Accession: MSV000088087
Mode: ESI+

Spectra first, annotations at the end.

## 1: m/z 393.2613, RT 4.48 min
57.0704	1	C4H9+
71.0859	2	C5H11+
81.0701	1	C6H9+
95.0853	1	C7H11+
135.1173	1	C10H15+
149.0236	8
150.0270	4
167.0342	1
253.1411	3	C12H22NaO4+
267.1569	1	C13H24NaO4+
279.1572	2	C14H24NaO4+
293.1718	1	C15H26NaO4+
310.2634	1
333.2401	10	C19H34NaO3+
334.2433	3
356.2955	1
357.2973	1
375.2515	1	C21H36NaO4+
393.2614	100	precursor
## 2: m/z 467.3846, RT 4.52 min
60.0448	4	C2H6NO+
84.0809	85	C5H10N+
85.0842	4
86.0965	3
126.0917	12	C7H12NO+
128.0708	9	C6H10NO2+
128.1072	13	C7H14NO+
130.0867	78	C6H12NO2+
131.0900	4
144.1023	3
147.1130	21	C6H15N2O2+
171.1126	4	C8H15N2O2+
172.0970	25	C8H14NO3+
189.1238	100	C8H17N2O3+
190.1273	10
303.2683	6	C21H35O+
467.3851	11	precursor
## 3: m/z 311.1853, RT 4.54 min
57.0704	11	C4H9+
67.0546	8	C5H7+
81.0701	8	C6H9+
90.9768	5
93.0700	7	C7H9+
95.0855	8	C7H11+
107.0854	5	C8H11+
109.1013	6	C8H13+
119.0858	6	C9H11+
121.1012	7	C9H13+
133.1017	5	C10H13+
135.1171	7	C10H15+
153.0548	11	C8H9O3+
181.0495	5	C9H9O4+
191.1069	6	C12H15O2+
209.1176	100	C12H17O3+
210.1207	13
237.1123	80	C13H17O4+
238.1156	14
255.1224	16	C13H19O5+
277.2164	7
311.1842	6	precursor
## 4: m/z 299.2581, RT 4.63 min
55.0547	29	C4H7+
57.0704	34	C4H9+
67.0546	19	C5H7+
69.0702	93	C5H9+
71.0858	19	C5H11+
81.0701	48	C6H9+
83.0857	94	C6H11+
95.0856	45	C7H11+
97.1013	100	C7H13+
107.0857	19	C8H11+
109.1014	34	C8H13+
111.1170	52	C8H15+
121.1014	23	C9H13+
123.1171	21	C9H15+
133.1015	28	C10H13+
135.1171	20	C10H15+
147.1171	28	C11H15+
149.1327	18	C11H17+
161.1326	25	C12H17+
175.1484	22
245.2265	47	C18H29+
263.2370	43	C18H31O+
## 5: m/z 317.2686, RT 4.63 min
55.0547	28	C4H7+
57.0704	29	C4H9+
69.0702	84	C5H9+
81.0701	49	C6H9+
83.0857	89	C6H11+
95.0856	44	C7H11+
97.1013	100	C7H13+
109.1014	34	C8H13+
111.1170	50	C8H15+
119.0858	19	C9H11+
121.1014	21	C9H13+
123.1171	20	C9H15+
125.1328	17	C9H17+
133.1015	31	C10H13+
147.1171	25	C11H15+
149.1327	21	C11H17+
161.1326	24	C12H17+
165.1276	18	C11H17O+
175.1484	21
179.1433	18
245.2265	55	C18H29+
263.2371	57	C18H31O+
## 6: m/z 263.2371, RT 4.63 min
67.0546	24	C5H7+
69.0702	12	C5H9+
81.0701	49	C6H9+
83.0857	15	C6H11+
93.0700	16	C7H9+
95.0856	53	C7H11+
107.0858	14	C8H11+
109.1013	38	C8H13+
119.0858	17	C9H11+
121.1015	22	C9H13+
122.0715	39
123.1171	22	C9H15+
128.9537	26
133.1016	18	C10H13+
135.1172	16	C10H15+
144.0481	13
147.1170	21	C11H15+
161.1328	16	C12H17+
163.1483	13	C12H19+
245.2265	42	C18H29+
246.2302	14
263.2370	100	precursor
## 7: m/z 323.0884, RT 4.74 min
62.0605	45	C2H8NO+
69.0703	9	C5H9+
81.0701	10	C6H9+
83.0856	6	C6H11+
91.8884	7
95.0488	6	C6H7O+
95.0856	10	C7H11+
107.0857	8	C8H11+
109.1014	10	C8H13+
114.9294	6
133.1012	6	C10H13+
151.1118	6	C10H15O+
158.0635	8	C7H12NOS+
160.0428	38	C6H10NO2S+
174.0376	69	C10H8NS+
175.0410	13
186.0587	100	C8H12NO2S+
187.0621	11
199.1699	8
241.8929	6
296.3229	7
323.0884	68	precursor
## 8: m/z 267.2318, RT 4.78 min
55.0548	16	C4H7+
67.0546	45	C5H7+
69.0702	28	C5H9+
71.0496	18	C4H7O+
79.0545	13	C6H7+
81.0701	90	C6H9+
83.0857	30	C6H11+
85.0650	11	C5H9O+
93.0700	25	C7H9+
95.0856	100	C7H11+
96.0889	12
97.1014	16	C7H13+
107.0857	24	C8H11+
109.1014	62	C8H13+
119.0860	11	C9H11+
121.1013	23	C9H13+
123.1172	23	C9H15+
135.1172	47	C10H15+
149.1327	42	C11H17+
175.1488	12
226.2532	15
267.2314	24	precursor
## 9: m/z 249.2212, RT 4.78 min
67.0546	48	C5H7+
69.0702	11	C5H9+
79.0544	26	C6H7+
81.0701	100	C6H9+
83.0857	11	C6H11+
91.8872	10
91.8896	10
93.0700	32	C7H9+
95.0856	87	C7H11+
97.0650	10	C6H9O+
107.0856	30	C8H11+
109.1014	56	C8H13+
119.0856	14	C9H11+
121.1016	26	C9H13+
123.1172	12	C9H15+
133.1016	10	C10H13+
135.1171	42	C10H15+
135.8532	10
147.1173	10	C11H15+
149.1327	17	C11H17+
191.0302	9
249.2215	48	precursor
## 10: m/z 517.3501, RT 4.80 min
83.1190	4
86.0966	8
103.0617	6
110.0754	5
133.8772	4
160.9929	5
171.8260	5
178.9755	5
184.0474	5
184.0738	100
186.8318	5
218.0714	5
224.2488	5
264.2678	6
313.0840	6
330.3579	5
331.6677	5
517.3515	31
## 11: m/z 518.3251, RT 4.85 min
60.0813	6	C3H10N+
86.0966	20	C5H12N+
104.1071	89	C5H14NO+
105.1106	5
125.0002	5	C2H6O4P+
184.0738	100	C5H15NO4P+
185.0773	4
## 12: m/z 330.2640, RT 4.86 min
67.0546	60	C5H7+
69.0702	36	C5H9+
71.0859	36	C5H11+
81.0701	100	C6H9+
83.0857	33	C6H11+
93.0700	47	C7H9+
95.0856	77	C7H11+
97.1013	31	C7H13+
99.0805	30	C6H11O+
107.0856	31	C8H11+
109.1014	55	C8H13+
121.1014	30	C9H13+
123.1170	28	C9H15+
125.0966	27	C8H13O+
135.1171	31	C10H15+
139.1122	36	C9H15O+
147.1172	28	C11H15+
149.1327	31	C11H17+
189.1127	31	C9H17O4+
195.1386	30
277.2163	73	C18H29O2+
279.2319	76
## 13: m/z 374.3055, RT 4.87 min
67.0546	2
90.9766	2
95.0855	2
120.0811	2
149.0838	4
162.0915	3	C10H12NO+
326.2847	10	C23H36N+
327.2878	2
338.2838	3	C24H36N+
356.2951	63	C24H38NO+
357.2985	20
374.3056	100	precursor
## 14: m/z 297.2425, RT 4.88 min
67.0546	35	C5H7+
69.0702	31	C5H9+
71.0859	100	C5H11+
81.0701	57	C6H9+
83.0857	27	C6H11+
93.0700	16	C7H9+
95.0856	53	C7H11+
97.1013	23	C7H13+
99.0805	87	C6H11O+
107.0857	15	C8H11+
109.1013	26	C8H13+
119.0858	14	C9H11+
121.1014	25	C9H13+
123.1171	14	C9H15+
135.1171	20	C10H15+
147.1171	64	C11H15+
163.1482	17	C12H19+
165.1276	26	C11H17O+
243.2109	18	C18H27+
261.2213	31	C18H29O+
279.2320	92	C18H31O2+
280.2354	19
## 15: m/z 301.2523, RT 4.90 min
55.0548	14	C4H7+
57.0705	18	C4H9+
60.0449	47
67.0546	84	C5H7+
69.0704	27	C5H9+
81.0339	25	C5H5O+
81.0701	92	C6H9+
83.0857	29	C6H11+
93.0700	24	C7H9+
95.0495	17	C6H7O+
95.0856	100	C7H11+
105.0701	18	C8H9+
109.1014	52	C8H13+
119.0861	22	C9H11+
121.1013	31	C9H13+
123.1173	26	C9H15+
131.0860	17	C10H11+
133.1016	15	C10H13+
135.1173	14	C10H15+
283.2426	14	C21H31+
284.2951	52
301.2533	47	precursor
## 16: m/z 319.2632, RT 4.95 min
67.0546	77	C5H7+
79.0544	26	C6H7+
81.0336	21
81.0700	100	C6H9+
87.0442	19
91.0543	20	C7H7+
93.0700	42	C7H9+
95.0492	18
95.0856	81	C7H11+
105.0700	21	C8H9+
107.0856	30	C8H11+
109.1014	47	C8H13+
113.0598	53
119.0858	23	C9H11+
121.1014	36	C9H13+
123.1170	29	C9H15+
131.0859	18	C10H11+
133.1015	25	C10H13+
135.1171	23	C10H15+
147.1171	18	C11H15+
245.2264	18	C18H29+
301.2526	20	C21H33O+
## 17: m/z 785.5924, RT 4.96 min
81.0701	6	C6H9+
95.0856	6	C7H11+
107.0856	5	C8H11+
121.1014	4
133.1017	4
135.1172	7	C10H15+
147.1172	4
149.1326	6	C11H17+
161.1325	5	C12H17+
175.1486	5	C13H19+
189.1642	5	C14H21+
195.1387	7	C12H19O2+
215.1796	7	C16H23+
221.1538	5	C14H21O2+
229.1952	5	C17H25+
243.2110	4	C18H27+
247.1689	6	C16H23O2+
321.2571	6
339.2687	16	C24H35O+
340.2717	5
357.2788	100	C24H37O2+
358.2823	28
## 18: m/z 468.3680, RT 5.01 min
81.0700	6	C6H9+
89.0597	6
93.0700	5	C7H9+
97.1014	7	C7H13+
107.0857	6	C8H11+
109.1015	6	C8H13+
119.0858	8	C9H11+
121.1015	5	C9H13+
133.1015	5	C10H13+
135.1172	5	C10H15+
145.1015	13	C11H13+
159.1169	9	C12H15+
161.1326	6	C12H17+
213.1643	10	C16H21+
227.1792	10	C17H23+
241.1953	6	C18H25+
253.1951	5	C19H25+
255.2108	5	C19H27+
397.3102	100	C27H41O2+
398.3133	29
415.3208	28	C27H43O3+
416.3246	6
## 19: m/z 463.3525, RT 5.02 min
71.0859	5	C5H11+
82.0653	26	C5H8N+
84.0809	100	C5H10N+
89.0598	8
91.8882	8
95.0854	6	C7H11+
98.8564	5
119.0860	6	C9H11+
139.0505	23	C6H7N2O2+
193.8727	6
300.2615	9
381.3260	21	C26H41N2+
382.3317	7
396.3365	5
399.3365	19	C26H43N2O+
419.2165	11
420.2213	7
425.0984	6
429.7974	5
445.3425	28	C27H45N2O3+
446.3467	7
463.3523	9	precursor
## 20: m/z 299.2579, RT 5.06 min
57.0704	19	C4H9+
67.0546	53	C5H7+
69.0702	59	C5H9+
81.0336	25	C5H5O+
81.0700	90	C6H9+
83.0857	44	C6H11+
93.0700	19	C7H9+
95.0856	100	C7H11+
97.1013	55	C7H13+
107.0857	27	C8H11+
109.1014	46	C8H13+
111.1171	34	C8H15+
121.1014	38	C9H13+
123.1170	37	C9H15+
133.1014	26	C10H13+
137.1328	21	C10H17+
147.1170	18	C11H15+
149.1326	20	C11H17+
161.1322	20	C12H17+
245.2264	32	C18H29+
263.2369	31	C18H31O+
299.2578	34	precursor

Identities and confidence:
1 (393.2613): Likely formula C21H38O5 ([M+Na]+, ion C21H38NaO5+).
2 (467.3846): Likely formula C27H50N2O4 ([M+H]+, ion C27H51N2O4+). Class: Carboxylic acids and derivatives.
3 (311.1853): Ion formula probably C17H27O5+.
4 (299.2581): Ion formula C18H35O3+; adduct and structure open.
5 (317.2686): Likely formula C18H36O4 ([M+H]+, ion C18H37O4+). Class: Fatty Acyls.
6 (263.2371): Ion formula C18H31O+; adduct and structure open. Class: Fatty Acyls. May be an in-source fragment of 4.
7 (323.0884): Likely formula C15H18N2O2S2 ([M+H]+, ion C15H19N2O2S2+).
Ranked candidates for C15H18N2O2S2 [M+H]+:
  COC(=O)C1CSC(C2CSC(c3ccccc3)=N2)N1C (in silico) 0.12
  CN1C(C2CSC(c3ccccc3)=N2)SCC1(C)C(=O)O (in silico) 0.04
  none of these 0.84
8 (267.2318): Ion formula C17H31O2+; adduct and structure open.
9 (249.2212): Ion formula C17H29O+; adduct and structure open.
10 (517.3501): No annotation.
11 (518.3251): Lipid: LPC 18:3 (C26H48NO7P, [M+H]+).
12 (330.2640): Ion formula C18H36NO4+; adduct and structure open. Class: Fatty Acyls.
13 (374.3055): Likely formula C24H39NO2 ([M+H]+, ion C24H40NO2+).
Ranked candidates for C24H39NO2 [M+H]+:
  CCCCCC=CCC=CCCCCCCCCC(=O)c1ccc(CO)[nH]1 (in silico) 0.06
  1-[6-(2-hydroxyoctyl)-2-pyridinyl]undeca-1,5-dien-3-ol, CCCCCC=CCC(O)C=Cc1cccc(CC(O)CCCCCC)n1 0.05
  none of these 0.89
14 (297.2425): Ion formula C18H33O3+; adduct and structure open.
15 (301.2523): Ion formula C21H33O+; adduct and structure open.
16 (319.2632): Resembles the [M+H-H2O]+ spectrum of FA 20:3 (m/z 289.2526); the precursor differs by +CH2O. Ion formula C21H35O2+. The link is tentative.
17 (785.5924): Ion formula C48H81O8+; adduct and structure open. Class: Steroids and steroid derivatives.
Ranked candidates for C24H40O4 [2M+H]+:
  Deoxycholic acid, CC(CCC(=O)O)C1CCC2C3CCC4CC(O)CCC4(C)C3CC(O)C12C 0.30
  ChenoDeoxyCholic acid, CC(CCC(=O)O)C1CCC2C3C(O)CC4CC(O)CCC4(C)C3CCC12C 0.13
  Hyodeoxycholic acid, CC(CCC(=O)O)C1CCC2C3CC(O)C4CC(O)CCC4(C)C3CCC12C 0.05
  CC(CCC(=O)O)C1CCC2C3CCC4CC(O)CCC4(C)C3C(O)CC12C 0.04
  1beta,3alpha-Dihydroxy-5beta-cholan-24-oic Acid, CC(CCC(=O)O)C1CCC2C3CCC4CC(O)CC(O)C4(C)C3CCC12C 0.03
  none of these 0.45
18 (468.3680): C27H46O5, seen as [M+NH4]+. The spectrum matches trihydroxycholestanoic acid, CC(CCCC(C)C1CCC2C3C(O)CC4CC(O)CCC4(C)C3CC(O)C12C)C(=O)O (MSI level 2). Compound class: Lipids and lipid-like molecules / Steroids and steroid derivatives.
19 (463.3525): Ion formula probably C27H47N2O4+.
20 (299.2579): Ion formula C18H35O3+; adduct and structure open.
